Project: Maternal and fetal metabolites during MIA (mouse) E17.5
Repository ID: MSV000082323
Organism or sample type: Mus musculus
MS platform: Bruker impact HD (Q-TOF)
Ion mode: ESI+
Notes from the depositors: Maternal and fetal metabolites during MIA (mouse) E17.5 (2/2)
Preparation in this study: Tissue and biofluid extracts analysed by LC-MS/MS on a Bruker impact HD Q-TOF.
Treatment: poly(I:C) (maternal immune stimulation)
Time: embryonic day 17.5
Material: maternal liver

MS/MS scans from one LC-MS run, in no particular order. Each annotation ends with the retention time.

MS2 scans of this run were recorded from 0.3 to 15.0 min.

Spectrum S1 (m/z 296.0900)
[296.090, 999] <C15H15NNaO4+ precursor>
[278.078, 515] <C15H13NNaO3+>
[283.852, 140]
[279.079, 130]
[127.036, 92] <C4H8NaO3+>
[239.090, 87]
[211.100, 82]
[239.063, 79]
[111.039, 76]
[256.099, 76] <C15H14NO3+>
[259.177, 71]
[135.082, 69] <C9H11O+>
[149.011, 66]
[267.075, 64]
[129.056, 61] <C6H9O3+>
[209.118, 61]
[231.101, 59] <C14H15O3+>
[250.089, 59]
[276.080, 59]
[193.950, 54]
[210.095, 54]
[279.235, 54]
Spectrum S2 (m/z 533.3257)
[462.271, 999] <C26H40NO4S+>
[516.294, 564]
[337.258, 407]
[480.274, 407]
[498.290, 321] <C26H44NO6S+>
[126.022, 247] <C2H8NO3S+>
[319.245, 209]
[464.273, 209]
[463.267, 185] <C25H39N2O4S+>
[227.146, 183] <C13H23OS+>
[185.131, 164]
[208.066, 150]
[338.262, 131]
[481.294, 131] <C22H45N2O7S+>
[213.171, 128]
[533.321, 124] <C26H49N2O7S+ precursor>
[184.073, 117]
[352.165, 114]
[189.165, 112] <C14H21+>
[133.107, 107]
[515.213, 107]
[147.119, 102]
Spectrum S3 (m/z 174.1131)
[128.107, 999] <C7H14NO+>
[132.103, 834] <C6H14NO2+>
[86.096, 628] <C5H12N+>
[174.116, 342]
[156.102, 319] <C8H14NO2+>
[133.104, 144]
[150.015, 123]
[128.085, 90]
[135.030, 59]
[147.034, 57]
[127.036, 52]
[132.002, 51]
[83.099, 47]
[161.082, 46]
[131.985, 38]
[157.106, 36]
[129.102, 34]
Spectrum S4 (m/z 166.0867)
[166.087, 999] <C9H12NO2+ precursor>
[120.082, 520] <C8H10N+>
[142.039, 140]
[148.044, 120]
[138.093, 84] <C8H12NO+>
[161.999, 84]
[123.075, 59]
[84.960, 56]
[143.976, 48]
[145.003, 45]
[121.081, 36]
Spectrum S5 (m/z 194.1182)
[120.081, 999] <C8H10N+>
[194.119, 867] <C11H16NO2+ precursor>
[178.120, 166]
[122.060, 142] <C7H8NO+>
[121.081, 121]
[148.075, 108] <C9H10NO+>
[165.054, 108]
[176.108, 65] <C11H14NO+>
[135.046, 59]
[150.028, 46]
[148.032, 38]
[177.052, 38]
[120.058, 36]
[122.078, 36]
[159.066, 32]
[164.989, 32]
[137.057, 31]
[152.075, 31]
[170.095, 31]
Spectrum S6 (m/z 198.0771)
[180.066, 999] <C9H10NO3+>
[152.072, 648] <C8H10NO2+>
[108.044, 143] <C6H6NO+>
[134.061, 106] <C8H8NO+>
[181.067, 58]
[106.065, 35] <C7H8N+>
Spectrum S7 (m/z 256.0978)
[228.103, 999] <C14H14NO2+>
[256.099, 524] <C15H14NO3+ precursor>
[182.096, 495] <C13H12N+>
[210.092, 327] <C14H12NO+>
[229.106, 261]
[165.070, 120] <C13H9+>
[180.082, 100] <C13H10N+>
[167.075, 71]
[238.086, 66] <C15H12NO2+>
[183.099, 60]
[211.094, 57]
[115.056, 38]
[166.076, 34]
[181.090, 30]
Spectrum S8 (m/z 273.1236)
[273.123, 999] <C15H17N2O3+ precursor>
[255.113, 794] <C15H15N2O2+>
[209.108, 692] <C14H13N2+>
[210.112, 89]
[256.126, 86]
[140.071, 82] <C7H10NO2+>
[229.859, 73]
[195.092, 71] <C13H11N2+>
[195.115, 68]
[185.109, 62] <C12H13N2+>
[119.053, 61]
[198.078, 61]
[194.073, 59]
[203.085, 59]
[250.071, 59]
[157.070, 57]
[159.065, 57]
[202.136, 55]
[121.062, 54] <C3H9N2O3+>
[125.025, 54] <C6H5O3+>
[226.074, 54]
[200.151, 52]
Spectrum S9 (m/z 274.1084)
[228.103, 999] <C14H14NO2+>
[182.097, 577] <C13H12N+>
[210.091, 378] <C14H12NO+>
[180.082, 257] <C13H10N+>
[165.071, 225] <C13H9+>
[167.075, 151]
[229.105, 140]
[115.053, 84] <C9H7+>
[183.099, 75]
[256.097, 70] <C15H14NO3+>
[181.090, 60]
[211.098, 54]
[168.082, 39]
Spectrum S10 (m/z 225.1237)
[225.125, 999] <C11H17N2O3+ precursor>
[207.112, 908] <C11H15N2O2+>
[161.107, 624] <C10H13N2+>
[164.071, 329] <C9H10NO2+>
[136.075, 265] <C8H10NO+>
[189.073, 262]
[162.112, 231]
[208.113, 210]
[84.081, 207] <C5H10N+>
[178.087, 146] <C10H12NO2+>
[134.098, 97]
[124.074, 91]
[163.036, 85]
[148.040, 82] <C8H6NO2+>
[164.039, 79]
[165.035, 76]
[181.135, 73] <C10H17N2O+>
[182.082, 73] <C9H12NO3+>
[178.059, 70]
[209.153, 70]
[144.963, 67]
[197.123, 67]
Spectrum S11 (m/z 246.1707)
[246.169, 999] <C12H24NO4+ precursor>
[85.028, 286] <C4H5O2+>
[187.094, 137]
[188.101, 42]
[237.130, 37]
[144.099, 35]
[86.093, 28]
[189.052, 28]
[199.080, 28]
[201.077, 28]
[147.146, 27]
[120.086, 26]
[196.095, 25]
[200.029, 25]
[203.065, 24]
[204.013, 24]
[190.058, 22]
[114.059, 21]
[145.049, 21] <C6H9O4+>
[202.227, 21]
[187.051, 20]
[162.128, 19] <C11H16N+>
Spectrum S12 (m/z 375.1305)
[375.130, 999] <C17H19N4O6+ precursor>
[243.089, 249] <C12H11N4O2+>
[357.120, 115] <C17H17N4O5+>
[285.098, 65] <C14H13N4O3+>
[172.086, 44] <C10H10N3+>
[198.070, 39]
[216.079, 29] <C16H10N+>
[200.085, 24]
[360.173, 24]
[97.028, 20] <C5H5O2+>
[358.122, 20]
[175.086, 19] <C10H11N2O+>
[244.093, 18]
[373.168, 15]
[85.029, 13] <C4H5O2+>
[339.105, 13]
[318.153, 10]
[184.088, 10] <C11H10N3+>
[214.102, 10]
[286.111, 10]
[224.073, 10]
[302.672, 10]
Spectrum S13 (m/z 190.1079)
[144.101, 999] <C7H14NO2+>
[190.108, 433] <C8H16NO4+ precursor>
[172.100, 244]
[145.098, 174]
[183.018, 126]
[116.985, 92]
[119.018, 89]
[153.030, 85]
[159.025, 78]
[144.972, 52]
Spectrum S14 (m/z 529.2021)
[511.194, 999] <C23H31N2O11+>
[229.096, 829] <C13H13N2O2+>
[529.201, 656] <C23H33N2O12+ precursor>
[349.140, 407] <C17H21N2O6+>
[188.071, 313] <C11H10NO2+>
[144.083, 218]
[512.196, 190]
[276.125, 179] <C15H18NO4+>
[332.114, 177] <C17H18NO6+>
[130.066, 176] <C9H8N+>
[127.038, 146] <C6H7O3+>
[156.079, 139]
[331.132, 138]
[230.101, 109]
[183.092, 104] <C12H11N2+>
[218.065, 94] <C8H12NO6+>
[258.105, 88]
[145.050, 85] <C6H9O4+>
[296.091, 84]
[274.115, 81] <C8H20NO9+>
[350.131, 79] <C10H24NO12+>
[168.079, 76]
Spectrum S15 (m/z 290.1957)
[290.197, 999] <C14H28NO5+ precursor>
[234.047, 226]
[85.029, 210] <C4H5O2+>
[132.081, 159] <C9H10N+>
[107.028, 155]
[229.099, 151]
[272.096, 147]
[136.069, 139]
[144.102, 139] <C7H14NO2+>
[216.120, 139]
[162.040, 135] <C5H8NO5+>
[252.061, 135]
[145.051, 131] <C6H9O4+>
[198.198, 131]
[162.062, 127]
[270.090, 127]
[173.098, 123]
[129.007, 115]
[137.048, 115]
[246.098, 115]
[158.119, 111] <C8H16NO2+>
[161.094, 111]
Spectrum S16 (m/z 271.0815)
[271.082, 999] <C12H15O7+ precursor>
[253.070, 561] <C12H13O6+>
[225.074, 462] <C11H13O5+>
[243.086, 414] <C11H15O6+>
[235.061, 330] <C12H11O5+>
[165.055, 325] <C9H9O3+>
[183.068, 284]
[207.064, 281] <C11H11O4+>
[153.054, 264] <C8H9O3+>
[193.051, 261] <C10H9O4+>
[127.038, 253]
[179.071, 178] <C10H11O3+>
[169.047, 160]
[254.076, 147]
[101.023, 129] <C4H5O3+>
[211.061, 89] <C10H11O5+>
[181.048, 77]
[197.080, 75] <C10H13O4+>
[226.086, 74]
[197.044, 64] <C9H9O5+>
[137.059, 63] <C8H9O2+>
[195.066, 59] <C10H11O4+>

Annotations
S1 (296.0900): Ion C15H15NNaO4+, likely [M+Na]+ of C15H15NO4; structure open. Another ion of the same compound would help confirm this. Confidence 0.91. Retention 5.0 min.
S2 (533.3257): [M+NH4]+ of C26H45NO7S: Taurocholic acid, CC(CCC(=O)NCCS(=O)(=O)O)C1CCC2C3C(O)CC4CC(O)CCC4(C)C3CC(O)C12C, or an isomer much like it. Likely class: Steroids and steroid derivatives. Retention 5.8 min.
Structure candidates for C26H45NO7S [M+NH4]+, most likely first: Taurocholic acid, CC(CCC(=O)NCCS(=O)(=O)O)C1CCC2C3C(O)CC4CC(O)CCC4(C)C3CC(O)C12C (0.41); CC(CCC(=O)NCCS(=O)(=O)O)C1CCC2C3(O)CCC4CC(O)CCC4(C)C3CC(O)C12C (0.11); CC1CC(O)CC2CC(O)C3C(CC(O)C4(C)C(C(C)CCC(=O)NCCS(=O)(=O)O)CCC34)C12 (0.04); CC(CCC(=O)NCCS(=O)(=O)O)C1CCC2C3C(O)CC4CC(O)CCC4(C)C3(O)CCC12C (0.03); something else (0.41)
S3 (174.1131): [M+H]+, C8H15NO3, O=C(O)C(CC(C)C)NC(C)=O, N-acetyl-l-leucine [level 2] Stereochemistry is not determined. Compound class: Organic acids and derivatives / Carboxylic acids and derivatives. Retention 3.8 min.
S4 (166.0867): Composition C9H12NO2+; not identified further. Possibly formed in the source. Retention 4.0 min.
S5 (194.1182): Ion C11H16NO2+, likely [M+H]+ of C11H15NO2; structure open. Retention 3.9 min.
S6 (198.0771): Level 3: related to the [M+H]+ ion of DIBOA, O=C1C(O)Oc2ccccc2N1O, with +CH4 (+16.0313 Da). Ion C9H12NO4+, neutral C9H11NO4. The formula is firmer than the structure. Retention 3.2 min.
S7 (256.0978): Ion C15H14NO3+, likely [M+H]+ of C15H13NO3; structure open. Confidence 0.78. Retention 5.0 min.
Structure candidates for C15H13NO3 [M+H]+, most likely first: O=Cc1ccc2n1C(Cc1ccccc1)C(=O)OC2 (0.21); something else (0.79)
S8 (273.1236): Ion C15H17N2O3+, likely [M+H]+ of C15H16N2O3; structure open. Retention 3.8 min.
Structure candidates for C15H16N2O3 [M+H]+, most likely first: 2-morpholin-4-yl-5-pyrrol-1-ylbenzoic acid, O=C(O)c1cc(-n2cccc2)ccc1N1CCOCC1 (0.14); something else (0.86)
S9 (274.1084): Ion C15H16NO4+, likely [M+H]+ of C15H15NO4; structure open. Retention 5.0 min.
S10 (225.1237): Ion C11H17N2O3+, likely [M+H]+ of C11H16N2O3; structure open. Confidence 0.90. Retention 3.1 min.
S11 (246.1707): Composition C12H24NO4+; not identified further. Confidence 0.98. Retention 3.5 min.
S12 (375.1305): Ion C17H19N4O6+, likely [M+H]+ of C17H18N4O6; structure open. Likely class: Pteridines and derivatives. Confidence 0.93. Retention 3.9 min.
Structure candidates for C17H18N4O6 [M+H]+, most likely first: Cc1cc2nc3c(=O)[nH]c(=O)nc-3n(CC(O)C(O)C(=O)CO)c2cc1C (0.27); Cc1cc2nc3c(=O)[nH]c(=O)nc-3n(CC3OC(O)C(O)C3O)c2cc1C (0.06); something else (0.67)
S13 (190.1079): Composition C8H16NO4+; not identified further. Likely class: Carboxylic acids and derivatives. Retention 3.5 min.
S14 (529.2021): Ion C23H33N2O12+, likely [M+H]+ of C23H32N2O12; structure open. Retention 3.1 min.
Structure candidates for C23H32N2O12 [M+H]+, most likely first: NC(Cc1c[nH]c2ccccc12)C(=O)OC1C(OC2(CO)OC(CO)C(O)C2O)OC(CO)C(O)C1O (0.12); something else (0.88)
S15 (290.1957): [M+H]+ of CAR 7:0;O, C14H27NO5 (rule-based lipid annotation). Retention 3.7 min.
S16 (271.0815): Composition C12H15O7+; not identified further. Confidence 0.98. Retention 3.1 min.
